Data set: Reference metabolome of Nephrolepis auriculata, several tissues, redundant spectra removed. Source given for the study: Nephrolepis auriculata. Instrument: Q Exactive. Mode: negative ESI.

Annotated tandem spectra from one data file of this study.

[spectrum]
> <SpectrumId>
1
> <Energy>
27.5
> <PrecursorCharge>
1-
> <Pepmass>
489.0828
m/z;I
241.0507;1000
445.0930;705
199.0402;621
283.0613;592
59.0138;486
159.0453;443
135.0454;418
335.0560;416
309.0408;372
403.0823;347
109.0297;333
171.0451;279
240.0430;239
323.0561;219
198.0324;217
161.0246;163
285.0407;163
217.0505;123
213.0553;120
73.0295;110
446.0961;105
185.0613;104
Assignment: C26H17O10-; most likely C26H18O10 as [M-H]-. No structure assigned.
Candidates for C26H18O10 [M-H]-, with the chance of each: O=c1cc(O)cc(C=Cc2cc(O)c(O)cc2-c2c(O)cc(C=Cc3ccc(O)c(O)c3)oc2=O)o1, p=0.13; Hypholomine B, O=c1cc(O)cc(C2c3c(cc(C=Cc4ccc(O)c(O)c4)oc3=O)OC2c2ccc(O)c(O)c2)o1, p=0.12; something else, p=0.75
Annotated peaks: 59.0138 C2H3O2-; 73.0295 C3H5O2-; 109.0297 C6H5O2-; 135.0454 C8H7O2-; 159.0453 C10H7O2-; 161.0246 C9H5O3-; 171.0451 C11H7O2-; 185.0613 C12H9O2-; 199.0402 C12H7O3-; 217.0505 C12H9O4-; 240.0430 C14H8O4-•; 241.0507 C14H9O4-; 283.0613 C16H11O5-; 285.0407 C15H9O6-; 309.0408 C17H9O6- loss of C9H8O4; 445.0930 C25H17O8- loss of CO2

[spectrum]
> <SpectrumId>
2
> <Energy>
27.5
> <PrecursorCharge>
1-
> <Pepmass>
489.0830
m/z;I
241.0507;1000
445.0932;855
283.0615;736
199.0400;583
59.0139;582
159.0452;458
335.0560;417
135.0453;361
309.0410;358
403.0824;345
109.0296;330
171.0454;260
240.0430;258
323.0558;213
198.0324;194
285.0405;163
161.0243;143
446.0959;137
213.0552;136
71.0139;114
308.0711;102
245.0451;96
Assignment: C26H17O10-; most likely C26H18O10 as [M-H]-. No structure assigned.
Candidates for C26H18O10 [M-H]-, with the chance of each: O=c1cc(O)cc(C=Cc2cc(O)c(O)cc2-c2c(O)cc(C=Cc3ccc(O)c(O)c3)oc2=O)o1, p=0.13; Hypholomine B, O=c1cc(O)cc(C2c3c(cc(C=Cc4ccc(O)c(O)c4)oc3=O)OC2c2ccc(O)c(O)c2)o1, p=0.12; something else, p=0.75
Annotated peaks: 59.0139 C2H3O2-; 71.0139 C3H3O2-; 109.0296 C6H5O2-; 135.0453 C8H7O2-; 159.0452 C10H7O2-; 161.0243 C9H5O3-; 171.0454 C11H7O2-; 199.0400 C12H7O3-; 240.0430 C14H8O4-•; 241.0507 C14H9O4-; 283.0615 C16H11O5-; 285.0405 C15H9O6-; 309.0410 C17H9O6- loss of C9H8O4; 403.0824 C23H15O7- loss of C3H2O3; 445.0932 C25H17O8- loss of CO2

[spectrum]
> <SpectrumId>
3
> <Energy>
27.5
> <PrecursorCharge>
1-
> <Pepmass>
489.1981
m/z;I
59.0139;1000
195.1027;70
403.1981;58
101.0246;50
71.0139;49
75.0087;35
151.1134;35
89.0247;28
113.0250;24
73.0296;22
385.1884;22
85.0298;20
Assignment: The ion is C22H33O12-.
Annotated peaks: 59.0139 C2H3O2-; 71.0139 C3H3O2-; 101.0246 C4H5O3-; 195.1027 C11H15O3-; 403.1981 C19H31O9- loss of C3H2O3

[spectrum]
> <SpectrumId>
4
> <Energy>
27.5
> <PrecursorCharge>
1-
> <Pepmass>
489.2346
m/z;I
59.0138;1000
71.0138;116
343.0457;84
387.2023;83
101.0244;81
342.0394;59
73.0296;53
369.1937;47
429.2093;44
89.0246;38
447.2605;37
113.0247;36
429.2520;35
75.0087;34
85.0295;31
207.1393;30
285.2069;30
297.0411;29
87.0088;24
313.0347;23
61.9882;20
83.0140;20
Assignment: The ion is C23H37O11-.
Annotated peaks: 59.0138 C2H3O2-; 71.0138 C3H3O2-; 73.0296 C3H5O2-; 101.0244 C4H5O3-; 369.1937 C19H29O7- loss of C4H8O4

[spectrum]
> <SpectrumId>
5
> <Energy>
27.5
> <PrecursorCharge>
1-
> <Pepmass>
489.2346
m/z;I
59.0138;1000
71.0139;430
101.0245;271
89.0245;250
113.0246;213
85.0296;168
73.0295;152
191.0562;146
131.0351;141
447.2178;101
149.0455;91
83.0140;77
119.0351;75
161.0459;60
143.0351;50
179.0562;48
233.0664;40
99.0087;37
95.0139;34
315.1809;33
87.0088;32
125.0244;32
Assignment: The ion is C23H37O11-.
Annotated peaks: 59.0138 C2H3O2-; 71.0139 C3H3O2-; 73.0295 C3H5O2-; 83.0140 C4H3O2-; 85.0296 C4H5O2-; 89.0245 C3H5O3-; 101.0245 C4H5O3-; 113.0246 C5H5O3-; 119.0351 C4H7O4-; 131.0351 C5H7O4-; 143.0351 C6H7O4-; 149.0455 C5H9O5-; 161.0459 C6H9O5-; 179.0562 C6H11O6-; 191.0562 C7H11O6-; 233.0664 C9H13O7-

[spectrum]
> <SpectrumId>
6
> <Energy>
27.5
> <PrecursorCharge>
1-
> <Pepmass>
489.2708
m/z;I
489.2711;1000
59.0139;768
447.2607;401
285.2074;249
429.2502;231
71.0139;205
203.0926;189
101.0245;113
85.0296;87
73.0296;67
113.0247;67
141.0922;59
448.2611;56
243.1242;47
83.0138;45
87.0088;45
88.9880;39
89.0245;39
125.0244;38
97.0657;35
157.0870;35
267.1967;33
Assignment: The ion is C24H41O10-.
Annotated peaks: 59.0139 C2H3O2-; 71.0139 C3H3O2-; 73.0296 C3H5O2-; 83.0138 C4H3O2-; 85.0296 C4H5O2-; 87.0088 C3H3O3-; 88.9880 C2HO4-; 89.0245 C3H5O3-; 97.0657 C6H9O-; 101.0245 C4H5O3-; 113.0247 C5H5O3-; 125.0244 C6H5O3-; 141.0922 C8H13O2-; 157.0870 C8H13O3-; 203.0926 C9H15O5-; 243.1242 C12H19O5-; 267.1967 C16H27O3-; 285.2074 C16H29O4-; 429.2502 C22H37O8- loss of C2H4O2; 447.2607 C22H39O9- loss of C2H2O; 489.2711 C24H41O10- precursor

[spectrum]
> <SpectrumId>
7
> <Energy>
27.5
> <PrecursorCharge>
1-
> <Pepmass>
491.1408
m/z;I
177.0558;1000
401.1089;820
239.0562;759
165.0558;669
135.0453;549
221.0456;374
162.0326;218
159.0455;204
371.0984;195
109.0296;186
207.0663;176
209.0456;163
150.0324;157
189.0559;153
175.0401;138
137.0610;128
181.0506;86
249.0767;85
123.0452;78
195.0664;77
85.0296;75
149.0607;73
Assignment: C20H27O14-; most likely C20H28O14 as [M-H]-. No structure assigned.
Annotated peaks: 85.0296 C4H5O2-; 109.0296 C6H5O2-; 123.0452 C7H7O2-; 135.0453 C8H7O2-; 137.0610 C8H9O2-; 149.0607 C9H9O2-; 150.0324 C8H6O3-•; 159.0455 C10H7O2-; 162.0326 C9H6O3-•; 165.0558 C9H9O3-; 175.0401 C10H7O3-; 177.0558 C10H9O3-; 181.0506 C9H9O4-; 189.0559 C11H9O3-; 195.0664 C10H11O4-; 207.0663 C11H11O4-; 209.0456 C10H9O5-; 221.0456 C11H9O5-; 239.0562 C11H11O6-; 249.0767 C13H13O5-; 371.0984 C16H19O10- loss of C4H8O4

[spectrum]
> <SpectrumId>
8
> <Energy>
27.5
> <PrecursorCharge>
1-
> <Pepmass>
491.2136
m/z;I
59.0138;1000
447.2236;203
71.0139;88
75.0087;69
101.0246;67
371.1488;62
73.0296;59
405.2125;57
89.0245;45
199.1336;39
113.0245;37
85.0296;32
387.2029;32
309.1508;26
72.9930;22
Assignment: C22H35O12-; most likely C22H36O12 as [M-H]-. No structure assigned. Class: Prenol lipids.
Annotated peaks: 59.0138 C2H3O2-; 71.0139 C3H3O2-; 73.0296 C3H5O2-; 75.0087 C2H3O3-; 89.0245 C3H5O3-; 101.0246 C4H5O3-

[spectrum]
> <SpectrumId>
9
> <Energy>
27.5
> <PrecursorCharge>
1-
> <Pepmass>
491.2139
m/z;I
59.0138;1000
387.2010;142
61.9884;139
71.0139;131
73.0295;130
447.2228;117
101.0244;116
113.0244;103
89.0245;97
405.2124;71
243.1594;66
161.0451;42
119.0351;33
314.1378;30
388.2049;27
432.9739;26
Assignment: The ion is C22H35O12-. Class: Prenol lipids.
Annotated peaks: 59.0138 C2H3O2-; 71.0139 C3H3O2-; 73.0295 C3H5O2-; 89.0245 C3H5O3-; 101.0244 C4H5O3-; 113.0244 C5H5O3-; 161.0451 C6H9O5-

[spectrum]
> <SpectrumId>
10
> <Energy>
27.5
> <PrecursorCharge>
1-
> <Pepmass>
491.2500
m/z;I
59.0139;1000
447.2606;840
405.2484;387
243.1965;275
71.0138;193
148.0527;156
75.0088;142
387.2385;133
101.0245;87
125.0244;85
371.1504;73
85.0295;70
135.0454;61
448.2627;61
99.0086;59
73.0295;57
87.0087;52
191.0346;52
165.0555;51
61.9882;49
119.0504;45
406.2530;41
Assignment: C23H39O11-; most likely C23H40O11 as [M-H]-. No structure assigned.
Annotated peaks: 59.0139 C2H3O2-; 71.0138 C3H3O2-; 73.0295 C3H5O2-; 75.0088 C2H3O3-; 85.0295 C4H5O2-; 87.0087 C3H3O3-; 99.0086 C4H3O3-; 101.0245 C4H5O3-; 119.0504 C8H7O-; 125.0244 C6H5O3-; 135.0454 C8H7O2-; 148.0527 C9H8O2-•; 165.0555 C9H9O3-; 243.1965 C14H27O3-; 447.2606 C22H39O9- loss of CO2

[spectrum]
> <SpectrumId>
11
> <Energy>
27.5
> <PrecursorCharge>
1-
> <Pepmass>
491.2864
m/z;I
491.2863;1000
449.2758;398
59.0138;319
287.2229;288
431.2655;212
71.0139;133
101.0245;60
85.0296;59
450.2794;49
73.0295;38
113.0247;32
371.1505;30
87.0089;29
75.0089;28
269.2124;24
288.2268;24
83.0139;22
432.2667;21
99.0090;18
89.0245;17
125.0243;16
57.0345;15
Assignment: The ion is C24H43O10-.
Annotated peaks: 59.0138 C2H3O2-; 71.0139 C3H3O2-; 73.0295 C3H5O2-; 75.0089 C2H3O3-; 83.0139 C4H3O2-; 85.0296 C4H5O2-; 87.0089 C3H3O3-; 89.0245 C3H5O3-; 99.0090 C4H3O3-; 101.0245 C4H5O3-; 113.0247 C5H5O3-; 125.0243 C6H5O3-; 269.2124 C16H29O3-; 287.2229 C16H31O4-; 431.2655 C22H39O8- loss of C2H4O2; 449.2758 C22H41O9- loss of C2H2O; 491.2863 C24H43O10- precursor

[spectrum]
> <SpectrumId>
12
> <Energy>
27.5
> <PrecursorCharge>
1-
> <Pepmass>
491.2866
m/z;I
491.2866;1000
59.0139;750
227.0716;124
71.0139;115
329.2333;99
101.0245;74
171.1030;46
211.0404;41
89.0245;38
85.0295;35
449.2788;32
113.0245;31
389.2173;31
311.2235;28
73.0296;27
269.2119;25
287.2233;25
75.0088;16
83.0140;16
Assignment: C24H43O10-; most likely C24H44O10 as [M-H]-. No structure assigned. Class: Fatty Acyls.
Annotated peaks: 59.0139 C2H3O2-; 71.0139 C3H3O2-; 85.0295 C4H5O2-; 89.0245 C3H5O3-; 101.0245 C4H5O3-; 113.0245 C5H5O3-; 171.1030 C9H15O3-; 211.0404 C13H7O3-; 227.0716 C14H11O3-; 491.2866 C24H43O10- precursor

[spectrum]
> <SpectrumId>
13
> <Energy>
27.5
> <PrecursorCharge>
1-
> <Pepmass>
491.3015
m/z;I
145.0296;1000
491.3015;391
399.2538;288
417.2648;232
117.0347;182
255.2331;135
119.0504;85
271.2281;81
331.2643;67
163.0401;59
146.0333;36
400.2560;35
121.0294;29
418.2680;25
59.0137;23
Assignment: The ion is C28H43O7-. Class: Cinnamic acids and derivatives.
Annotated peaks: 117.0347 C8H5O-; 119.0504 C8H7O-; 145.0296 C9H5O2-; 163.0401 C9H7O3-; 255.2331 C16H31O2-; 271.2281 C16H31O3-; 331.2643 C22H35O2- loss of C6H8O5; 417.2648 C25H37O5- loss of C3H6O2; 491.3015 C28H43O7- precursor

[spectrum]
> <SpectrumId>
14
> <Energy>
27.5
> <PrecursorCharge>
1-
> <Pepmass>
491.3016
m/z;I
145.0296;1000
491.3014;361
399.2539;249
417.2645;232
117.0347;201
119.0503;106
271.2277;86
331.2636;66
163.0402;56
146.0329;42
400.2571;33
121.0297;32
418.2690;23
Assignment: The ion is C28H43O7-. Class: Cinnamic acids and derivatives.
Annotated peaks: 117.0347 C8H5O-; 119.0503 C8H7O-; 145.0296 C9H5O2-; 163.0402 C9H7O3-; 271.2277 C16H31O3-; 491.3014 C28H43O7- precursor

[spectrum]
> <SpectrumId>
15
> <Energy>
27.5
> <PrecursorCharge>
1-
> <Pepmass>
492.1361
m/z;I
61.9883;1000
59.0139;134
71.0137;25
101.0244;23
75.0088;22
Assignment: Formula only (level 4): ion C19H26NO14-; adduct uncertain.
Annotated peaks: 59.0139 C2H3O2-

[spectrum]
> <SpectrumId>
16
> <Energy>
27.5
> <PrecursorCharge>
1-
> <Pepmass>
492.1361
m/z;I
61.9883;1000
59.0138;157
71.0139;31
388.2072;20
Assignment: Formula only (level 4): ion C19H26NO14-; adduct uncertain.
Annotated peaks: 59.0138 C2H3O2-

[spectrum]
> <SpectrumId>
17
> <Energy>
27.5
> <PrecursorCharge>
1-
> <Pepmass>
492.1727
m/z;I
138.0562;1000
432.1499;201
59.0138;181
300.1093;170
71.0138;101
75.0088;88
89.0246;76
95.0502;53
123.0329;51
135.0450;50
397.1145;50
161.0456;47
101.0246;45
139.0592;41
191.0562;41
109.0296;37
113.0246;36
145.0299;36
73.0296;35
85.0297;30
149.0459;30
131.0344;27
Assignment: The ion is C20H30NO13-.
Annotated peaks: 59.0138 C2H3O2-; 71.0138 C3H3O2-; 75.0088 C2H3O3-; 89.0246 C3H5O3-; 95.0502 C6H7O-; 101.0246 C4H5O3-; 135.0450 C8H7O2-; 138.0562 C7H8NO2-; 161.0456 C6H9O5-; 191.0562 C7H11O6-; 300.1093 C13H18NO7- loss of C7H12O6; 397.1145 C18H21O10- loss of C2H9NO3

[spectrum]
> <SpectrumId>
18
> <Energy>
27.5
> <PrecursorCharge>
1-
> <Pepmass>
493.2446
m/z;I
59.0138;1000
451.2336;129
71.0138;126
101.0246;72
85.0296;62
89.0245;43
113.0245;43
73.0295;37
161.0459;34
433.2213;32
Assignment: C26H37O9-; most likely C26H38O9 as [M-H]-. No structure assigned.
Annotated peaks: 59.0138 C2H3O2-; 71.0138 C3H3O2-; 85.0296 C4H5O2-; 89.0245 C3H5O3-; 101.0246 C4H5O3-; 113.0245 C5H5O3-

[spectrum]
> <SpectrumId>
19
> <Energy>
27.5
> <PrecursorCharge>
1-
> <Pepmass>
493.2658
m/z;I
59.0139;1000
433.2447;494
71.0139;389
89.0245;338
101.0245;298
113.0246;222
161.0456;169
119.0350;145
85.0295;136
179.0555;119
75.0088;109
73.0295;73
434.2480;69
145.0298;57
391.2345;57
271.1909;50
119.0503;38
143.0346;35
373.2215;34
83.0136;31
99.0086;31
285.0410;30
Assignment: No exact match. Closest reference: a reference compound, CC(C)CCC1(O)C(=O)C(C)(C)C(OC2OC(CO)C(O)C(O)C2O)C(C)(C)C1O ([M+HCOO]- 479.2498), shifted by +14.0157 (+CH2). So [M+HCOO]- of C22H40O9. Probably one more CH2 (methylated form or homolog); the site is not known. The link is tentative.
Annotated peaks: 59.0139 C2H3O2-; 71.0139 C3H3O2-; 73.0295 C3H5O2-; 83.0136 C4H3O2-; 85.0295 C4H5O2-; 89.0245 C3H5O3-; 101.0245 C4H5O3-; 113.0246 C5H5O3-; 119.0350 C4H7O4-; 143.0346 C6H7O4-; 161.0456 C6H9O5-; 433.2447 C21H37O9- loss of C2H4O2

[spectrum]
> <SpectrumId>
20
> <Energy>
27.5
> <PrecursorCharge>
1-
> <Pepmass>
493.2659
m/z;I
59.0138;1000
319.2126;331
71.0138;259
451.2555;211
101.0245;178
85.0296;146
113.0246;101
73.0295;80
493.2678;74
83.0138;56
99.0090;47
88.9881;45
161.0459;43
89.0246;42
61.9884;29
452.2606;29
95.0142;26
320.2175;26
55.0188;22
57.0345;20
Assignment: The ion is C23H41O11-.
Annotated peaks: 59.0138 C2H3O2-; 71.0138 C3H3O2-; 73.0295 C3H5O2-; 83.0138 C4H3O2-; 85.0296 C4H5O2-; 88.9881 C2HO4-; 89.0246 C3H5O3-; 99.0090 C4H3O3-; 101.0245 C4H5O3-; 113.0246 C5H5O3-; 161.0459 C6H9O5-; 451.2555 C21H39O10- loss of C2H2O; 493.2678 C23H41O11- precursor

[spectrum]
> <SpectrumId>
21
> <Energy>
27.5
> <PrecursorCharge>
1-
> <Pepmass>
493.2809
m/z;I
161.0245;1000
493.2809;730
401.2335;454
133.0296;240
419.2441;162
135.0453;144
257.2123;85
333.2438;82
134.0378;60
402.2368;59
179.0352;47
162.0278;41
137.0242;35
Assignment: The ion is C27H41O8-.
Annotated peaks: 133.0296 C8H5O2-; 135.0453 C8H7O2-; 161.0245 C9H5O3-; 179.0352 C9H7O4-; 257.2123 C15H29O3-; 333.2438 C21H33O3- loss of C6H8O5; 401.2335 C24H33O5- loss of C3H8O3; 419.2441 C24H35O6- loss of C3H6O2; 493.2809 C27H41O8- precursor

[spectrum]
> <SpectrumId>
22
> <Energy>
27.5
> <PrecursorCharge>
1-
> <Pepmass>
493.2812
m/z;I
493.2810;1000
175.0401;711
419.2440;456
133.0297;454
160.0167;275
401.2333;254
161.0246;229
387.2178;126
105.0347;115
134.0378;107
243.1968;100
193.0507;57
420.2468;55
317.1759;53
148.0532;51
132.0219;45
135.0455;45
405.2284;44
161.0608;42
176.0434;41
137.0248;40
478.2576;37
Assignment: The ion is C27H41O8-. Class: Cinnamic acids and derivatives.
Annotated peaks: 105.0347 C7H5O-; 133.0297 C8H5O2-; 134.0378 C8H6O2-•; 135.0455 C8H7O2-; 137.0248 C7H5O3-; 161.0246 C9H5O3-; 161.0608 C10H9O2-; 175.0401 C10H7O3-; 193.0507 C10H9O4-; 243.1968 C14H27O3-; 317.1759 C19H25O4- loss of C8H16O4; 387.2178 C23H31O5- loss of C4H10O3; 405.2284 C23H33O6- loss of C4H8O2; 419.2440 C24H35O6- loss of C3H6O2; 493.2810 C27H41O8- precursor

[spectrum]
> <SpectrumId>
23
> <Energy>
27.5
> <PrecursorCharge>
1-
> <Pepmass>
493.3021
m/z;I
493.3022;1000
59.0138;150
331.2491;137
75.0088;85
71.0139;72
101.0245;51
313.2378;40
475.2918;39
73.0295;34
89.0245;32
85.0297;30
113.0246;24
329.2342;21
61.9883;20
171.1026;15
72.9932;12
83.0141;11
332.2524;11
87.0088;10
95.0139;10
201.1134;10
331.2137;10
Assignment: The ion is C24H45O10-.
Annotated peaks: 59.0138 C2H3O2-; 71.0139 C3H3O2-; 72.9932 C2HO3-; 73.0295 C3H5O2-; 75.0088 C2H3O3-; 83.0141 C4H3O2-; 85.0297 C4H5O2-; 87.0088 C3H3O3-; 89.0245 C3H5O3-; 95.0139 C5H3O2-; 101.0245 C4H5O3-; 113.0246 C5H5O3-; 171.1026 C9H15O3-; 201.1134 C10H17O4-; 329.2342 C18H33O5- loss of C6H12O5; 331.2137 C17H31O6- loss of C7H14O4; 331.2491 C18H35O5- loss of C6H10O5; 475.2918 C24H43O9- loss of H2O; 493.3022 C24H45O10- precursor

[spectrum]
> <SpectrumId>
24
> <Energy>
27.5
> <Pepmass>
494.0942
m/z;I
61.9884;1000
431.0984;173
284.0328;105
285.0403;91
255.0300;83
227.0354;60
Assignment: No annotation.

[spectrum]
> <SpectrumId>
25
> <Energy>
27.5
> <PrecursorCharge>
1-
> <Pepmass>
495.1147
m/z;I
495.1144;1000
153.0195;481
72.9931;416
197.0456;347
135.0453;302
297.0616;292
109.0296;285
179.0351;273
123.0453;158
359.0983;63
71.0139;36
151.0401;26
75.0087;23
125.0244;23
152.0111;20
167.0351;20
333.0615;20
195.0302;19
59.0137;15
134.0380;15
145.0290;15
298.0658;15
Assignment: The ion is C22H23O13-. Class: Tannins.
Annotated peaks: 71.0139 C3H3O2-; 72.9931 C2HO3-; 75.0087 C2H3O3-; 109.0296 C6H5O2-; 123.0453 C7H7O2-; 125.0244 C6H5O3-; 135.0453 C8H7O2-; 151.0401 C8H7O3-; 153.0195 C7H5O4-; 167.0351 C8H7O4-; 179.0351 C9H7O4-; 197.0456 C9H9O5-; 297.0616 C13H13O8- loss of C9H10O5; 495.1144 C22H23O13- precursor
